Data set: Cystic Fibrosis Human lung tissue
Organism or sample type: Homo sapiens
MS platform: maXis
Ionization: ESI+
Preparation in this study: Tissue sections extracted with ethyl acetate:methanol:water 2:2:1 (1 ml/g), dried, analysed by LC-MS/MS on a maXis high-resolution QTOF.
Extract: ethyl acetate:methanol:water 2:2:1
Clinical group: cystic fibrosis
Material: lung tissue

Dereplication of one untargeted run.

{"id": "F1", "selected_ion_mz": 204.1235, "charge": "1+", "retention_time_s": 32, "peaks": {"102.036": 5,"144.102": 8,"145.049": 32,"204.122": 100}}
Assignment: Ion formula C9H18NO4+; adduct and structure open. Confidence 0.94.
Peak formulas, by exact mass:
- m/z 144.102 C7H14NO2+
- m/z 145.049 C6H9O4+
- m/z 204.122 C9H18NO4+ precursor

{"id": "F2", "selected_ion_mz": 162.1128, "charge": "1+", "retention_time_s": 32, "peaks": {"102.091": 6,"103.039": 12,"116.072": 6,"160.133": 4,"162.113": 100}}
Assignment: Ion formula C7H16NO3+; adduct and structure open. Confidence 1.00.
Peak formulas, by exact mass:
- m/z 102.091 C5H12NO+
- m/z 103.039 C4H7O3+
- m/z 116.072 C5H10NO2+
- m/z 162.113 C7H16NO3+ precursor

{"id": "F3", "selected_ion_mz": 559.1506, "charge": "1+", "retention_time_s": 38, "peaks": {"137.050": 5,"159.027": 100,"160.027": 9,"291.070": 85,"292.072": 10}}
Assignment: Ion formula C20H24N8NaO10+; adduct and structure open. Likely class: Purine nucleosides. Confidence 0.99.

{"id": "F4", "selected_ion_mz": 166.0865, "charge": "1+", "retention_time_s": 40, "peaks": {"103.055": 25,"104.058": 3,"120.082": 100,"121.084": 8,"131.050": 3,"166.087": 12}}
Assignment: Level 2: Phenylalanine | C9H11NO2 | [M+H]+ | NC(Cc1ccccc1)C(=O)O. Belongs to Carboxylic acids and derivatives.
Peak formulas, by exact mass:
- m/z 103.055 C8H7+
- m/z 120.082 C8H10N+
- m/z 131.050 C9H7O+
- m/z 166.087 C9H12NO2+ precursor

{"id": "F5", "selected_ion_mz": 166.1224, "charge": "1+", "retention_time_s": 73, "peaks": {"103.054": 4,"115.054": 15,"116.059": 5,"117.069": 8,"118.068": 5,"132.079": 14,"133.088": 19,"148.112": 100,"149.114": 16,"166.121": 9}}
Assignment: Ion formula C10H16NO+; adduct and structure open. Likely class: Benzene and substituted derivatives. Confidence 1.00.
Peak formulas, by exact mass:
- m/z 103.054 C8H7+
- m/z 117.069 C9H9+
- m/z 132.079 C9H10N+
- m/z 148.112 C10H14N+
- m/z 166.121 C10H16NO+ precursor

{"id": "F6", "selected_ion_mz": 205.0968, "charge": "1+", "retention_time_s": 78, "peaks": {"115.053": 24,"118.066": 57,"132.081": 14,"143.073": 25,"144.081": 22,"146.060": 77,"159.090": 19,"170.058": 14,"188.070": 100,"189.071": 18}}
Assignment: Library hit: Tryptophan; C11H12N2O2; [M+H]+; c12ccccc1[nH]cc2CC(N)C(=O)O. (Organoheterocyclic compounds > Indoles and derivatives).
Peak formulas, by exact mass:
- m/z 115.053 C9H7+
- m/z 118.066 C8H8N+ (*c1c[nH]c2ccccc12)
- m/z 132.081 C9H10N+ (*Cc1c[nH]c2ccccc12)
- m/z 144.081 C10H10N+
- m/z 146.060 C9H8NO+
- m/z 159.090 C10H11N2+ tryptophan immonium
- m/z 170.058 C11H8NO+
- m/z 188.070 C11H10NO2+

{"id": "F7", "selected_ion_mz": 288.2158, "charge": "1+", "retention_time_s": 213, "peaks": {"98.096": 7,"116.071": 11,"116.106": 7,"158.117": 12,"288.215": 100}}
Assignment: Ion formula C15H30NO4+; adduct and structure open. Likely class: Carboxylic acids and derivatives. Confidence 0.94.
Peak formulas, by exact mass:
- m/z 98.096 C6H12N+
- m/z 116.071 C5H10NO2+
- m/z 116.106 C6H14NO+
- m/z 158.117 C8H16NO2+
- m/z 288.215 C15H30NO4+ precursor

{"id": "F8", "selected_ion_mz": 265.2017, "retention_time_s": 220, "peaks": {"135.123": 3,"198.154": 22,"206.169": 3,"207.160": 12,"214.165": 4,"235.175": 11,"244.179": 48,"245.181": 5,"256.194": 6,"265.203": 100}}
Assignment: Unknown.

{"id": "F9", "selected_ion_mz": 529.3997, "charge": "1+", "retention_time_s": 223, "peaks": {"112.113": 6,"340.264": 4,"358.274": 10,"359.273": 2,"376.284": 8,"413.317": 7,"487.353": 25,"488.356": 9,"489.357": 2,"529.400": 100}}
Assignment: C32H53N2O4, [M]+: Rocuronium or an isomer (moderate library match). C=CC[N+]1(C2CC3C4CCC5CC(O)C(N6CCOCC6)CC5(C)C4CCC3(C)C2OC(C)=O)CCCC1. Belongs to Steroids and steroid derivatives.
Peak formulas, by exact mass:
- m/z 112.113 C7H14N+
- m/z 340.264 C23H34NO+
- m/z 358.274 C23H36NO2+
- m/z 376.284 C23H38NO3+
- m/z 487.353 C29H47N2O4+
- m/z 529.400 C32H53N2O4+ precursor

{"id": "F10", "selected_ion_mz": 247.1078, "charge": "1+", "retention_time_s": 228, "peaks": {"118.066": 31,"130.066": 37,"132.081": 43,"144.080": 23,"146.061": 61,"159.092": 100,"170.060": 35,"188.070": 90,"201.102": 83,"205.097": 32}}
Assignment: Neutral formula C13H14N2O3 ([M+H]+); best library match N-Acetyltryptophan, SMILES c1cccc2c(CC(NC(C)=O)C(=O)O)c[nH]c12. Compound class: Carboxylic acids and derivatives.
Peak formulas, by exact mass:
- m/z 118.066 C8H8N+ (*c1c[nH]c2ccccc12)
- m/z 130.066 C9H8N+ indolylmethyl (quinolinium)
- m/z 132.081 C9H10N+ (*Cc1c[nH]c2ccccc12)
- m/z 144.080 C10H10N+
- m/z 146.061 C9H8NO+
- m/z 159.092 C10H11N2+ tryptophan immonium
- m/z 170.060 C11H8NO+
- m/z 188.070 C11H10NO2+ (*C(Cc1c[nH]c2ccccc12)C(=O)O)
- m/z 201.102 C12H13N2O+
- m/z 205.097 C11H13N2O2+

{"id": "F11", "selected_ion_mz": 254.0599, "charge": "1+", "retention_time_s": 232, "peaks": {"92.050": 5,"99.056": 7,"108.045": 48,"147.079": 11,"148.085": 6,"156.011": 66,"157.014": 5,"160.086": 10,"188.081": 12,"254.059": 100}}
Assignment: Ion C10H12N3O3S+, likely [M+H]+ of C10H11N3O3S; structure open. Likely class: Benzene and substituted derivatives. Confidence 0.98.
Peak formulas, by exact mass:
- m/z 92.050 C6H6N+
- m/z 99.056 C4H7N2O+
- m/z 108.045 C6H6NO+
- m/z 156.011 C6H6NO2S+
- m/z 160.086 C9H10N3+
- m/z 188.081 C10H10N3O+
- m/z 254.059 C10H12N3O3S+ precursor

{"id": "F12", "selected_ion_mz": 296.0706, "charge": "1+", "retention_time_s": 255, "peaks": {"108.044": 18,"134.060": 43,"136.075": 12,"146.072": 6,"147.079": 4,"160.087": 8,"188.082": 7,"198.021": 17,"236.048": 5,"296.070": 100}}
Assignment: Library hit: Acetyl-sulfamethoxazole; C12H13N3O4S; [M+H]+; O=S(=O)(Nc1cc(C)on1)c1ccc(NC(C)=O)cc1. (Benzenoids > Benzene and substituted derivatives).
Peak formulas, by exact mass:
- m/z 108.044 C6H6NO+
- m/z 134.060 C8H8NO+ (*c1ccc(NC(C)=O)cc1)
- m/z 136.075 C8H10NO+ (*c1ccc(NC(C)=O)cc1)
- m/z 146.072 C8H8N3+
- m/z 160.087 C9H10N3+
- m/z 188.082 C10H10N3O+
- m/z 198.021 C8H8NO3S+ (*S(=O)(=O)c1ccc(NC(C)=O)cc1)
- m/z 236.048 C10H10N3O2S+
- m/z 296.070 C12H14N3O4S+ precursor

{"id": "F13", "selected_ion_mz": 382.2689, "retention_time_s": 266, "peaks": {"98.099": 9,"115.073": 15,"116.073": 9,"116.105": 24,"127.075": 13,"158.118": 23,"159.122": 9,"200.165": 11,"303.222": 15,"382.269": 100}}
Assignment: No confident match or formula.

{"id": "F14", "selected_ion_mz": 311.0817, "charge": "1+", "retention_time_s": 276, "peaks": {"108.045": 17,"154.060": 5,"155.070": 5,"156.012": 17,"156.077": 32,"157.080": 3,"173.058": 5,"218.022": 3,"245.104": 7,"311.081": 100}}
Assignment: Ion formula C12H15N4O4S+; adduct and structure open. Likely class: Benzene and substituted derivatives. Confidence 1.00.
Peak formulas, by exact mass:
- m/z 108.045 C6H6NO+
- m/z 154.060 C6H8N3O2+
- m/z 155.070 C8H11O3+
- m/z 156.012 C6H6NO2S+
- m/z 156.077 C6H10N3O2+
- m/z 245.104 C12H13N4O2+
- m/z 311.081 C12H15N4O4S+ precursor

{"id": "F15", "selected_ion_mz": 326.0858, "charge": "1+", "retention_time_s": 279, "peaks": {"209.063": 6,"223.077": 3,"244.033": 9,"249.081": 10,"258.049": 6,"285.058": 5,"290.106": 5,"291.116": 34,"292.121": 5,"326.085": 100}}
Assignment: [M+H]+ of Midazolam (C18H13ClFN3); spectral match. Cc1ncc2n1-c1ccc(Cl)cc1C(c1ccccc1F)=NC2.
Peak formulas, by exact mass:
- m/z 244.033 C14H8ClFN+
- m/z 249.081 C16H10FN2+
- m/z 258.049 C15H10ClFN+
- m/z 285.058 C16H11ClFN2+
- m/z 290.106 C18H13FN3+
- m/z 326.085 C18H14ClFN3+ precursor

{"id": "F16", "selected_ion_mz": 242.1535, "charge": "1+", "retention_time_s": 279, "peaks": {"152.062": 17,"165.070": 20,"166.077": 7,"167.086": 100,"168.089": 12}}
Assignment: Ion formula C16H20NO+; adduct and structure open. Likely class: Benzene and substituted derivatives. Confidence 1.00.
Peak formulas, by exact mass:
- m/z 165.070 C13H9+
- m/z 167.086 C13H11+

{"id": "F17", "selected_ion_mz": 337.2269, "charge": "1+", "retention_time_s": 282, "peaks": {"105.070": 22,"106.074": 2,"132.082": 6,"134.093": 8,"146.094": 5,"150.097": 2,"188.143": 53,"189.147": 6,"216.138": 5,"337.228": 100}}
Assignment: C22H28N2O, [M+H]+, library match (level 2). SMILES C1CN(CCc2ccccc2)CCC1N(C(=O)CC)c1ccccc1. Belongs to Organoheterocyclic compounds / Piperidines.
Peak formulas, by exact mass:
- m/z 105.070 C8H9+ (*CCc1ccccc1)
- m/z 132.082 C9H10N+
- m/z 188.143 C13H18N+ (*C1CCN(CCc2ccccc2)CC1)
- m/z 216.138 C14H18NO+
- m/z 337.228 C22H29N2O+ precursor

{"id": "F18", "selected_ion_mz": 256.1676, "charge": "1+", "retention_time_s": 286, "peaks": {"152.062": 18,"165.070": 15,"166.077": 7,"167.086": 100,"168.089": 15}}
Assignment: Ion formula C17H22NO+; adduct and structure open. Likely class: Benzene and substituted derivatives. Confidence 1.00.
Peak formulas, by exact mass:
- m/z 167.086 C13H11+

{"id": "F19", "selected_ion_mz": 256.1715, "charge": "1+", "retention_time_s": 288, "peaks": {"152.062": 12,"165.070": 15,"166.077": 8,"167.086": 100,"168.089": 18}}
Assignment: Ion formula C17H22NO+; adduct and structure open. Likely class: Benzene and substituted derivatives. Confidence 1.00.
Peak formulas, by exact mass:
- m/z 167.086 C13H11+

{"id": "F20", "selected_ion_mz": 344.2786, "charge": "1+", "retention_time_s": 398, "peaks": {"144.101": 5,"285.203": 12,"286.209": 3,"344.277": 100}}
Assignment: Ion formula C19H38NO4+; adduct and structure open. Confidence 0.92.
Peak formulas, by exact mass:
- m/z 144.101 C7H14NO2+
- m/z 285.203 C16H29O4+
- m/z 344.277 C19H38NO4+ precursor

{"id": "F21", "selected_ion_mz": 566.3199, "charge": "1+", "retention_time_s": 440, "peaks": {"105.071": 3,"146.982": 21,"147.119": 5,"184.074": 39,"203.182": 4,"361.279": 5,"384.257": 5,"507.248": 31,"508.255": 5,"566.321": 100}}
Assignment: Ion formula C28H50NNaO7P+; adduct and structure open. Likely class: Glycerophospholipids. Confidence 0.94.
Peak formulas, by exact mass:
- m/z 105.071 C8H9+
- m/z 507.248 C25H41NaO7P+
- m/z 566.321 C28H50NNaO7P+ precursor

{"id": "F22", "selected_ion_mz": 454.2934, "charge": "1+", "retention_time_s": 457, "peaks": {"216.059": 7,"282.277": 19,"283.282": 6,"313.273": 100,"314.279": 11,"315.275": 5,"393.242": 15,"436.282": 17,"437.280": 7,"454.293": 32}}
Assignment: [M+H]+ of LPE 16:0, C21H44NO7P (rule-based lipid annotation).
Peak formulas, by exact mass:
- m/z 282.277 C18H36NO+
- m/z 313.273 C19H37O3+
- m/z 393.242 C19H38O6P+
- m/z 436.282 C21H43NO6P+
- m/z 454.293 C21H45NO7P+ precursor

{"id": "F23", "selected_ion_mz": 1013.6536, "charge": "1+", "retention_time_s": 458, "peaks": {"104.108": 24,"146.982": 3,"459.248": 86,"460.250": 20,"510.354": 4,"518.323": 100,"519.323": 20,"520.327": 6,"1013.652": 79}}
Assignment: Ion formula C48H100N2NaO14P2+; adduct and structure open. Likely class: Glycerophospholipids. Confidence 0.99.
Peak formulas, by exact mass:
- m/z 104.108 C5H14NO+
- m/z 1013.652 C48H100N2NaO14P2+ precursor

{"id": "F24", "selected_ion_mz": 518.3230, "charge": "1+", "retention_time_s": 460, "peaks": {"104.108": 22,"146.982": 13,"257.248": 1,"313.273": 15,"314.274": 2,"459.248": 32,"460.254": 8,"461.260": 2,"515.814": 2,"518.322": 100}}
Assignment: Tentative: LPC 16:0 (C24H50NO7P, [M+Na]+). Compound class: lysophosphatidylcholine. May be an in-source fragment of F23.
Peak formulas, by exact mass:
- m/z 104.108 C5H14NO+
- m/z 313.273 C19H37O3+
- m/z 459.248 C21H41NaO7P+

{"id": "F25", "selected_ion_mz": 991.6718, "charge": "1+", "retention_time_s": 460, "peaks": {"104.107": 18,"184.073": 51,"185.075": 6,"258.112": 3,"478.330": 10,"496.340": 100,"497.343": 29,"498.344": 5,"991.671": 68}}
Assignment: Ion formula C48H101N2O14P2+; adduct and structure open. Likely class: Glycerophospholipids. Confidence 0.98.
Peak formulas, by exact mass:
- m/z 104.107 C5H14NO+
- m/z 991.671 C48H101N2O14P2+ precursor

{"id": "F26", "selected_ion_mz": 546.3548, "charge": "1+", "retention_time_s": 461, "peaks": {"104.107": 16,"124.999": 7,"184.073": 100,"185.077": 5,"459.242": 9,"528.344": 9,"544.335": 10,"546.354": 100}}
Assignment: LPC 20:3, C28H52NO7P, [M+H]+; lysophosphatidylcholine by its class-specific fragments. Double-bond position and branching are not determined.
Peak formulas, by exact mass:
- m/z 104.107 C5H14NO+
- m/z 528.344 C28H51NO6P+
- m/z 546.354 C28H53NO7P+ precursor

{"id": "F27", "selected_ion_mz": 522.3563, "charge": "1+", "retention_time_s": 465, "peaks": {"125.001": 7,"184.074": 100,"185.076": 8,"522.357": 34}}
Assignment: Ion formula C26H53NO7P+; adduct and structure open. Likely class: Glycerophospholipids. Confidence 1.00.

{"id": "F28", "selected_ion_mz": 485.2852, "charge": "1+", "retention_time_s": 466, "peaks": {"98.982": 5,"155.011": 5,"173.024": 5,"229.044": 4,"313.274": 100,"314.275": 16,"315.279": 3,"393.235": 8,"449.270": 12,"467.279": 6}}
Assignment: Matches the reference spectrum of LPG 16:0: C22H45O9P, ion [M+H]+. Compound class: lysophosphatidylglycerol.
Peak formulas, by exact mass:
- m/z 313.274 C19H37O3+
- m/z 449.270 C22H42O7P+

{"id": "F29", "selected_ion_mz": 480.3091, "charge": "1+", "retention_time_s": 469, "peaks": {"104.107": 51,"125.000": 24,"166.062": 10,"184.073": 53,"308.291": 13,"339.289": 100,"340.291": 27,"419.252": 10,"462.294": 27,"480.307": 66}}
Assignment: Ion formula C23H47NO7P+; adduct and structure open. Likely class: Glycerophospholipids. Confidence 1.00.
Peak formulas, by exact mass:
- m/z 104.107 C5H14NO+
- m/z 166.062 C5H13NO3P+
- m/z 308.291 C20H38NO+
- m/z 339.289 C21H39O3+
- m/z 419.252 C21H40O6P+
- m/z 462.294 C23H45NO6P+
- m/z 480.307 C23H47NO7P+ precursor

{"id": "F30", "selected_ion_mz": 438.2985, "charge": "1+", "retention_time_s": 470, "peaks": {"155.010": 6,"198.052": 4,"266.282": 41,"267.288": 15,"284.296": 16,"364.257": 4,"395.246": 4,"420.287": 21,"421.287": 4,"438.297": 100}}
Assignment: Tentative: LPE O-16:1 (C21H44NO6P, [M+H]+). Belongs to ether lysophosphatidylethanolamine.
Peak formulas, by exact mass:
- m/z 155.010 C3H8O5P+
- m/z 198.052 C5H13NO5P+
- m/z 266.282 C18H36N+
- m/z 284.296 C18H38NO+
- m/z 420.287 C21H43NO5P+
- m/z 438.297 C21H45NO6P+ precursor
